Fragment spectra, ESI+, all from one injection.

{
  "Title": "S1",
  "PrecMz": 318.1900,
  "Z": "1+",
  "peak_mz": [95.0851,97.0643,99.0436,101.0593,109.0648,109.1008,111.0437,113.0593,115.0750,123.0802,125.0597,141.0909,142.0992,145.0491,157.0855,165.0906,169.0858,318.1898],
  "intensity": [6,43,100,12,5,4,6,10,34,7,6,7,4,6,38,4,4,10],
  "ion": ["C7H11+","C6H9O+","C5H7O2+","C5H9O2+","C7H9O+","C8H13+","C6H7O2+","C6H9O2+","C6H11O2+","C8H11O+","C7H9O2+","C8H13O2+","","C6H9O4+","C8H13O3+","","","C15H28NO6+ precursor"]
}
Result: Composition C15H28NO6+; not identified further. Retention time: 1.0 min.

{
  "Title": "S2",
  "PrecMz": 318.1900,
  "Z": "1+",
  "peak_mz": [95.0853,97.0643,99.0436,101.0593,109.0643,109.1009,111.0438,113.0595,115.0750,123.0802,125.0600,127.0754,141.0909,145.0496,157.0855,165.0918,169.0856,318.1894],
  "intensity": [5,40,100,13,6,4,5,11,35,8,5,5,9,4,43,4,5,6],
  "ion": ["C7H11+","C6H9O+","C5H7O2+","C5H9O2+","C7H9O+","","C6H7O2+","C6H9O2+","C6H11O2+","C8H11O+","C7H9O2+","C7H11O2+","C8H13O2+","","C8H13O3+","","C9H13O3+","C15H28NO6+ precursor"]
}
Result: Ion C15H28NO6+, likely [M+NH4]+ of C15H24O6; structure open. Retention time: 0.8 min.

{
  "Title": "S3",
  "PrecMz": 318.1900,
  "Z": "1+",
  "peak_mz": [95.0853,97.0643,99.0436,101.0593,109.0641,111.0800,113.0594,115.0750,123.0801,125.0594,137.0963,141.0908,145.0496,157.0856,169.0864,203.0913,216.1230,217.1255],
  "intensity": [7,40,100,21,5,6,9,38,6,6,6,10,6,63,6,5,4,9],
  "ion": ["C7H11+","C6H9O+","C5H7O2+","C5H9O2+","C7H9O+","C7H11O+","C6H9O2+","C6H11O2+","C8H11O+","C7H9O2+","C9H13O+","C8H13O2+","C6H9O4+","C8H13O3+","C9H13O3+","C9H15O5+","C10H18NO4+",""]
}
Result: Composition C15H28NO6+; not identified further. Retention time: 3.1 min.

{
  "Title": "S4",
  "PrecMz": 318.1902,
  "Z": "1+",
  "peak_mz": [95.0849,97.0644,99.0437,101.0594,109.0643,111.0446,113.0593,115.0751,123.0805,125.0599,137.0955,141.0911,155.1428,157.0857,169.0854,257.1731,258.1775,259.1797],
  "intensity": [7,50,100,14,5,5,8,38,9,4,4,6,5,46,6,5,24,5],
  "ion": ["C7H11+","C6H9O+","C5H7O2+","C5H9O2+","C7H9O+","C6H7O2+","C6H9O2+","C6H11O2+","C8H11O+","","C9H13O+","C8H13O2+","C10H19O+","C8H13O3+","C9H13O3+","","",""]
}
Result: Ion C15H28NO6+, likely [M+NH4]+ of C15H24O6; structure open. Retention time: 3.5 min.

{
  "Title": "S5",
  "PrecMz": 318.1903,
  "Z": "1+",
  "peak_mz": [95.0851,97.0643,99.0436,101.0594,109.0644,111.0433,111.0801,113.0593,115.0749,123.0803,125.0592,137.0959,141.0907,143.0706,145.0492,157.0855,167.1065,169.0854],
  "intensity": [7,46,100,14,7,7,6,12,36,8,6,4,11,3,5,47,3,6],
  "ion": ["C7H11+","C6H9O+","C5H7O2+","C5H9O2+","C7H9O+","C6H7O2+","C7H11O+","C6H9O2+","C6H11O2+","C8H11O+","C7H9O2+","C9H13O+","C8H13O2+","","C6H9O4+","C8H13O3+","","C9H13O3+"]
}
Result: Composition C15H28NO6+; not identified further. Retention time: 3.9 min.

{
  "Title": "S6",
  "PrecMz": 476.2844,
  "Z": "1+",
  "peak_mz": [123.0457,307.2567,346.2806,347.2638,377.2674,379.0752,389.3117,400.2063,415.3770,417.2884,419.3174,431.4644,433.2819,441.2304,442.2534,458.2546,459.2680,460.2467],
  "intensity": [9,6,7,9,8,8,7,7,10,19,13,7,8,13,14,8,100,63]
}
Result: Not annotated. Retention time: 3.4 min.

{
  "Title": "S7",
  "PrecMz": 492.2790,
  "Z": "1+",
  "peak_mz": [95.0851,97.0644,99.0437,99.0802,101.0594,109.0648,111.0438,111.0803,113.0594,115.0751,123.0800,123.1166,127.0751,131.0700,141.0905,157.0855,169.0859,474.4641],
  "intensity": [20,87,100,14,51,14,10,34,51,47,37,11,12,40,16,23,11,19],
  "ion": ["C7H11+","C6H9O+","C5H7O2+","C6H11O+","C5H9O2+","C7H9O+","C6H7O2+","C7H11O+","C6H9O2+","C6H11O2+","C8H11O+","C9H15+","C7H11O2+","C6H11O3+","C8H13O2+","C8H13O3+","C9H13O3+",""]
}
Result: Composition C23H42NO10+; not identified further. Retention time: 4.1 min.

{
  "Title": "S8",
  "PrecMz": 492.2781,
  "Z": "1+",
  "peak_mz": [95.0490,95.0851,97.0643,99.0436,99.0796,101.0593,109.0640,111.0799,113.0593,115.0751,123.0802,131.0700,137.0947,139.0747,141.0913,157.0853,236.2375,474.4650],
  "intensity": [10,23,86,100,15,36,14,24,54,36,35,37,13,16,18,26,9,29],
  "ion": ["C6H7O+","C7H11+","C6H9O+","C5H7O2+","C6H11O+","C5H9O2+","C7H9O+","C7H11O+","C6H9O2+","C6H11O2+","C8H11O+","C6H11O3+","","C8H11O2+","C8H13O2+","C8H13O3+","C16H30N+",""]
}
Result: Composition C23H42NO10+; not identified further. Retention time: 1.3 min.

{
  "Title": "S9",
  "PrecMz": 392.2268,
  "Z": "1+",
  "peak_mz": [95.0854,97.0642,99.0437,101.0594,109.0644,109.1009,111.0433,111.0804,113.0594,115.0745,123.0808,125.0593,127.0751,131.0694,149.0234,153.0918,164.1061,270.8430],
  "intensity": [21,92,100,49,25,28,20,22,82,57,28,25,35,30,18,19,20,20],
  "ion": ["C7H11+","C6H9O+","C5H7O2+","C5H9O2+","C7H9O+","C8H13+","C6H7O2+","C7H11O+","C6H9O2+","C6H11O2+","C8H11O+","C7H9O2+","C7H11O2+","C6H11O3+","C8H5O3+","","C10H14NO+",""]
}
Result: Ion formula probably C18H34NO8+. Retention time: 0.5 min.

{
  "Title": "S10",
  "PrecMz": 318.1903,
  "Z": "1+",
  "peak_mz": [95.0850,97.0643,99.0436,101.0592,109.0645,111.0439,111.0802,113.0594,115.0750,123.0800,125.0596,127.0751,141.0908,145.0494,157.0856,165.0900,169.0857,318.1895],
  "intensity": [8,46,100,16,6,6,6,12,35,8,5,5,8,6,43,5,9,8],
  "ion": ["C7H11+","C6H9O+","C5H7O2+","C5H9O2+","C7H9O+","C6H7O2+","C7H11O+","C6H9O2+","C6H11O2+","C8H11O+","C7H9O2+","C7H11O2+","C8H13O2+","C6H9O4+","C8H13O3+","C10H13O2+","C9H13O3+","C15H28NO6+ precursor"]
}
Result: Composition C15H28NO6+; not identified further. Retention time: 1.3 min.

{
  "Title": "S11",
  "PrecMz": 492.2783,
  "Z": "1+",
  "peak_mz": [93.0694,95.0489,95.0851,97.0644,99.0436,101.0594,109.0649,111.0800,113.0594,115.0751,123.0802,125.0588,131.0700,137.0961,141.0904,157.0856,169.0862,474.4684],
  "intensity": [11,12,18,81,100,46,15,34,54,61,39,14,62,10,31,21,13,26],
  "ion": ["C7H9+","C6H7O+","C7H11+","C6H9O+","C5H7O2+","C5H9O2+","C7H9O+","C7H11O+","C6H9O2+","C6H11O2+","C8H11O+","C7H9O2+","C6H11O3+","C9H13O+","C8H13O2+","C8H13O3+","C9H13O3+",""]
}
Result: Composition C23H42NO10+; not identified further. Retention time: 3.9 min.

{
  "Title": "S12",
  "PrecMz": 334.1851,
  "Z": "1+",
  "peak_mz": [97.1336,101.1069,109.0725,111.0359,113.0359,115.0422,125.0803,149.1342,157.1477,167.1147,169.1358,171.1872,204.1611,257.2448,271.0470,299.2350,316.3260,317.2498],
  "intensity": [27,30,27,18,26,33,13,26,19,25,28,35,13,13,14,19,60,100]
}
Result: Unknown. Retention time: 0.8 min.

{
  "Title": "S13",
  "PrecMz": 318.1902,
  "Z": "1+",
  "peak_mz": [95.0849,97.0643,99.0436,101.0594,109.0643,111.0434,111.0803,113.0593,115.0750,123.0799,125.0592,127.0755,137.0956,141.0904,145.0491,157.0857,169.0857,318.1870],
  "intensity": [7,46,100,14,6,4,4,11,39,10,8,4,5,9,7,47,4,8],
  "ion": ["C7H11+","C6H9O+","C5H7O2+","C5H9O2+","C7H9O+","C6H7O2+","","C6H9O2+","C6H11O2+","C8H11O+","C7H9O2+","C7H11O2+","C9H13O+","C8H13O2+","C6H9O4+","C8H13O3+","","C15H28NO6+ precursor"]
}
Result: Composition C15H28NO6+; not identified further. Retention time: 0.5 min.

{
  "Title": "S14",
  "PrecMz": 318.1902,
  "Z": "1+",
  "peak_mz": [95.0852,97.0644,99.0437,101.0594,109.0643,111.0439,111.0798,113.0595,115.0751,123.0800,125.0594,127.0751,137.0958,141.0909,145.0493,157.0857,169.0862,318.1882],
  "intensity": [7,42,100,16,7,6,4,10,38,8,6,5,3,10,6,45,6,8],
  "ion": ["C7H11+","C6H9O+","C5H7O2+","C5H9O2+","C7H9O+","C6H7O2+","","C6H9O2+","C6H11O2+","C8H11O+","C7H9O2+","C7H11O2+","","C8H13O2+","C6H9O4+","C8H13O3+","C9H13O3+","C15H28NO6+ precursor"]
}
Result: Ion C15H28NO6+, likely [M+NH4]+ of C15H24O6; structure open. Retention time: 1.7 min.

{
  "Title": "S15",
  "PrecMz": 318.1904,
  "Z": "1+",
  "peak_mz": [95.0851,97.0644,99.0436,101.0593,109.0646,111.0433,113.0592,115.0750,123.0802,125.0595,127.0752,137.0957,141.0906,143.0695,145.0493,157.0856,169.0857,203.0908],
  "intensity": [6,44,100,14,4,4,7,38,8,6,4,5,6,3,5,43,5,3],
  "ion": ["C7H11+","C6H9O+","C5H7O2+","C5H9O2+","","","C6H9O2+","C6H11O2+","C8H11O+","C7H9O2+","","C9H13O+","C8H13O2+","","C6H9O4+","C8H13O3+","C9H13O3+",""]
}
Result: Composition C15H28NO6+; not identified further. Retention time: 2.9 min.

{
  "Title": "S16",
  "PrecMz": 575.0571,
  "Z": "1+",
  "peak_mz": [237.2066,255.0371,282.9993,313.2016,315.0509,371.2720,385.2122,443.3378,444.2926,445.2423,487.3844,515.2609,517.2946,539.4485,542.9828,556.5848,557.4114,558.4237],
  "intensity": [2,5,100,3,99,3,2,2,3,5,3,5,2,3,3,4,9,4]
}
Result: No confident match or formula. Retention time: 2.6 min.

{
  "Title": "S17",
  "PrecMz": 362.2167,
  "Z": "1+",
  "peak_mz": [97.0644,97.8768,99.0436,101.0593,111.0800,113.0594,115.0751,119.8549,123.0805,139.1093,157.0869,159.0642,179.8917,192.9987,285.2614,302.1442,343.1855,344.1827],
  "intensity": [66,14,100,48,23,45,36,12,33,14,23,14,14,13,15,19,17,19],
  "ion": ["C6H9O+","","C5H7O2+","C5H9O2+","C7H11O+","C6H9O2+","C6H11O2+","","C8H11O+","","","C7H11O4+","","","","","","C17H28O7+•"]
}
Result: Composition C17H32NO7+; not identified further. Retention time: 2.8 min.
Chance of each structure for C17H28O7 [M+NH4]+: [6-oxo-6-(2-prop-2-enoyloxyethoxy)hexyl] 6-hydroxyhexanoate, C=CC(=O)OCCOC(=O)CCCCCOC(=O)CCCCCO: 0.11 | C=CC(=O)OCCCOC(C1COC(C)(C)O1)C1COC(C)(C)O1: 0.04 | other: 0.85

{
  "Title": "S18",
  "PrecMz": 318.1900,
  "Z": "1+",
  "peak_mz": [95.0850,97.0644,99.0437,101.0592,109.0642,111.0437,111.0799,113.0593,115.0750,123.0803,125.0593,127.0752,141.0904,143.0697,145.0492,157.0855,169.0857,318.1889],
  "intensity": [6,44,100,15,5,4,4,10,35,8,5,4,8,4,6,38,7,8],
  "ion": ["C7H11+","C6H9O+","C5H7O2+","C5H9O2+","C7H9O+","","C7H11O+","C6H9O2+","C6H11O2+","C8H11O+","C7H9O2+","C7H11O2+","C8H13O2+","","C6H9O4+","C8H13O3+","C9H13O3+","C15H28NO6+ precursor"]
}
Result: Ion C15H28NO6+, likely [M+NH4]+ of C15H24O6; structure open. Retention time: 0.1 min.

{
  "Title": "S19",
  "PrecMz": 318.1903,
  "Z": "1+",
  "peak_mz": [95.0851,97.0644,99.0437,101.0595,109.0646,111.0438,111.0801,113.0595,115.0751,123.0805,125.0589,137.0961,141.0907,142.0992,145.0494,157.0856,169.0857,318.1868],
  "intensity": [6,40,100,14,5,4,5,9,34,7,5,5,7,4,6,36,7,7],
  "ion": ["C7H11+","C6H9O+","C5H7O2+","C5H9O2+","C7H9O+","","C7H11O+","C6H9O2+","C6H11O2+","C8H11O+","C7H9O2+","C9H13O+","C8H13O2+","","C6H9O4+","C8H13O3+","C9H13O3+","C15H28NO6+ precursor"]
}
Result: Ion C15H28NO6+, likely [M+NH4]+ of C15H24O6; structure open. Retention time: 0.2 min.

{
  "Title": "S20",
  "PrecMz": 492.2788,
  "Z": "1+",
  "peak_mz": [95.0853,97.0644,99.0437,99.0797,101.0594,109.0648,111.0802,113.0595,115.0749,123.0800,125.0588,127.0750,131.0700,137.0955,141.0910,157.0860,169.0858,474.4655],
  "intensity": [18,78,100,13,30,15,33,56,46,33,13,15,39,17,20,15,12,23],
  "ion": ["C7H11+","C6H9O+","C5H7O2+","C6H11O+","C5H9O2+","C7H9O+","C7H11O+","C6H9O2+","C6H11O2+","C8H11O+","C7H9O2+","C7H11O2+","C6H11O3+","C9H13O+","C8H13O2+","C8H13O3+","C9H13O3+",""]
}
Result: Composition C23H42NO10+; not identified further. Retention time: 2.2 min.

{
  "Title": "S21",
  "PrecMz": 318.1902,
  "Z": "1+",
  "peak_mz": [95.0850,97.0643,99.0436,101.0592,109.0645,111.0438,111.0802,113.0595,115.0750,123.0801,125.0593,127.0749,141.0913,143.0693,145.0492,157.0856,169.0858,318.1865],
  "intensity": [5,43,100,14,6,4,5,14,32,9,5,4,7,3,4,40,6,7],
  "ion": ["C7H11+","C6H9O+","C5H7O2+","C5H9O2+","C7H9O+","C6H7O2+","C7H11O+","C6H9O2+","C6H11O2+","C8H11O+","C7H9O2+","C7H11O2+","C8H13O2+","","","C8H13O3+","C9H13O3+",""]
}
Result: Ion C15H28NO6+, likely [M+NH4]+ of C15H24O6; structure open. Retention time: 0.3 min.

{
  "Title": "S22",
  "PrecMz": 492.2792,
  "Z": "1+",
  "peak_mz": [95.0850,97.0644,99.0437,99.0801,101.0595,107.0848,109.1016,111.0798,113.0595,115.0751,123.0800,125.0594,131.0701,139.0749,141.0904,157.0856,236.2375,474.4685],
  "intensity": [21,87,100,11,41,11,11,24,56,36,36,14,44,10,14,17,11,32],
  "ion": ["C7H11+","C6H9O+","C5H7O2+","C6H11O+","C5H9O2+","C8H11+","C8H13+","C7H11O+","C6H9O2+","C6H11O2+","C8H11O+","C7H9O2+","C6H11O3+","C8H11O2+","C8H13O2+","C8H13O3+","C16H30N+",""]
}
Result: Composition C23H42NO10+; not identified further. Retention time: 2.9 min.

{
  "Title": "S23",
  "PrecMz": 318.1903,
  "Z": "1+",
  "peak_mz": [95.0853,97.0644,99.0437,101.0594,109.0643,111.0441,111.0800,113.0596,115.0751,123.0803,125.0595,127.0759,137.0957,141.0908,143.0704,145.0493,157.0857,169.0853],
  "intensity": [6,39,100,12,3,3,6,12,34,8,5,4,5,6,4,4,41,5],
  "ion": ["C7H11+","C6H9O+","C5H7O2+","C5H9O2+","","","C7H11O+","C6H9O2+","C6H11O2+","C8H11O+","C7H9O2+","","C9H13O+","C8H13O2+","C7H11O3+","","C8H13O3+","C9H13O3+"]
}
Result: Composition C15H28NO6+; not identified further. Retention time: 3.3 min.

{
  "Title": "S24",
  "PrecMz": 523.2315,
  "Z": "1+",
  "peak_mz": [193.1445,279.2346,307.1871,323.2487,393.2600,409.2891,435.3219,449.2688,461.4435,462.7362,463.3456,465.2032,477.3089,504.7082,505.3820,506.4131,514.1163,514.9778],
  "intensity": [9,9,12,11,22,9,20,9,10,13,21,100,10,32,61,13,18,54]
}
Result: No annotation. Retention time: 4.0 min.

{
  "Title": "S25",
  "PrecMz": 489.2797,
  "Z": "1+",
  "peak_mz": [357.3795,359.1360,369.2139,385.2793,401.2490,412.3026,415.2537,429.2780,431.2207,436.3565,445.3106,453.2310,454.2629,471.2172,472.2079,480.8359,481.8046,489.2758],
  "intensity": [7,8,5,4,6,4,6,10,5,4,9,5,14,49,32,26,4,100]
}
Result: Unassigned. Retention time: 1.4 min.

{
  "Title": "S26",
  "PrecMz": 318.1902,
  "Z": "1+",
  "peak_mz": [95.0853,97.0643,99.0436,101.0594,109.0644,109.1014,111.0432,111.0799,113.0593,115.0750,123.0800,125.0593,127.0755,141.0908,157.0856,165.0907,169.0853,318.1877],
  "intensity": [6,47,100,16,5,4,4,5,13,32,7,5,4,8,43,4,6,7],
  "ion": ["C7H11+","C6H9O+","C5H7O2+","C5H9O2+","C7H9O+","","","C7H11O+","C6H9O2+","C6H11O2+","C8H11O+","C7H9O2+","","C8H13O2+","C8H13O3+","","C9H13O3+","C15H28NO6+ precursor"]
}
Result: Composition C15H28NO6+; not identified further. Retention time: 2.0 min.

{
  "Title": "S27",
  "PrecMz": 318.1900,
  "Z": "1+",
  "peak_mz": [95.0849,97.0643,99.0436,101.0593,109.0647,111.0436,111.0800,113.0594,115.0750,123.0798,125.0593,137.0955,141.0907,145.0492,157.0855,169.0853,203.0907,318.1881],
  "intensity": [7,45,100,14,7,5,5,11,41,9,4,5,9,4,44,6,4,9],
  "ion": ["C7H11+","C6H9O+","C5H7O2+","C5H9O2+","C7H9O+","C6H7O2+","C7H11O+","C6H9O2+","C6H11O2+","C8H11O+","C7H9O2+","C9H13O+","C8H13O2+","C6H9O4+","C8H13O3+","C9H13O3+","C9H15O5+","C15H28NO6+ precursor"]
}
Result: Composition C15H28NO6+; not identified further. Retention time: 0.7 min.

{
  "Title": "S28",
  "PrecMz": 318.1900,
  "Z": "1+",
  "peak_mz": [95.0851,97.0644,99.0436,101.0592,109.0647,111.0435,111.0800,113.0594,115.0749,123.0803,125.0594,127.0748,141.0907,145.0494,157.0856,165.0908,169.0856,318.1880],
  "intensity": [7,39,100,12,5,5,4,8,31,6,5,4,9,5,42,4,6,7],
  "ion": ["C7H11+","C6H9O+","C5H7O2+","C5H9O2+","C7H9O+","C6H7O2+","C7H11O+","C6H9O2+","C6H11O2+","C8H11O+","C7H9O2+","C7H11O2+","C8H13O2+","C6H9O4+","C8H13O3+","","C9H13O3+","C15H28NO6+ precursor"]
}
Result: Ion C15H28NO6+, likely [M+NH4]+ of C15H24O6; structure open. Retention time: 1.8 min.

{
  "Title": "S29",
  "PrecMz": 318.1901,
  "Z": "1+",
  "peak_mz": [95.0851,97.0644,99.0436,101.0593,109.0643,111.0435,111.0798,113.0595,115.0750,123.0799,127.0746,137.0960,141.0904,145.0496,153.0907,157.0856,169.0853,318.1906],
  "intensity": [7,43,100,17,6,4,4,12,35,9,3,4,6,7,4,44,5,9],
  "ion": ["C7H11+","C6H9O+","C5H7O2+","C5H9O2+","C7H9O+","C6H7O2+","C7H11O+","C6H9O2+","C6H11O2+","C8H11O+","","C9H13O+","C8H13O2+","C6H9O4+","C9H13O2+","C8H13O3+","C9H13O3+","C15H28NO6+ precursor"]
}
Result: Composition C15H28NO6+; not identified further. Retention time: 2.1 min.

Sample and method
Organism: Homo sapiens
Mass spectrometer: LTQ Velos ETD
Study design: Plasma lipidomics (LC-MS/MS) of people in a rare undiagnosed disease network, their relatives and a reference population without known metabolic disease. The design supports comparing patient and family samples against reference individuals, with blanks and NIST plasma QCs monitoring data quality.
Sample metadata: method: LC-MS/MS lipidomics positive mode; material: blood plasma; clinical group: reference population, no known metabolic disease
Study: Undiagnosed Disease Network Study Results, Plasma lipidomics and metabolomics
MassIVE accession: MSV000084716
